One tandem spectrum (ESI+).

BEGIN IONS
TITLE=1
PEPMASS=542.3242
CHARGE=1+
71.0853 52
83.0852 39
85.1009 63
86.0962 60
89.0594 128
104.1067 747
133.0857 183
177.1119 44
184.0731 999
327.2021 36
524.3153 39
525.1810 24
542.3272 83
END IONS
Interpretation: LPC 20:5, C28H48NO7P, [M+H]+; lysophosphatidylcholine by its class-specific fragments. Retention 863 s.
Peaks:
- 542.3272: precursor
- 184.0731: C5H15NO4P+
- 104.1067: C5H14NO+
- 86.0962: C5H12N+
- 85.1009: C6H13+
- 71.0853: C5H11+

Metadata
Sample origin: Homo sapiens
MS platform: Orbitrap Eclipse
Study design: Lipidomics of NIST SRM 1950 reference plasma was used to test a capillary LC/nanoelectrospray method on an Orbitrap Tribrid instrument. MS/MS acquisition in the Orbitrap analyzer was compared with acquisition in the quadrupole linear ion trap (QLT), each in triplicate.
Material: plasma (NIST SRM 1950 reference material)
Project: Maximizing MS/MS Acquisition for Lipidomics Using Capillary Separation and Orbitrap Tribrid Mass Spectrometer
Tags: lipidomics, nanoLC, tribrid instrument
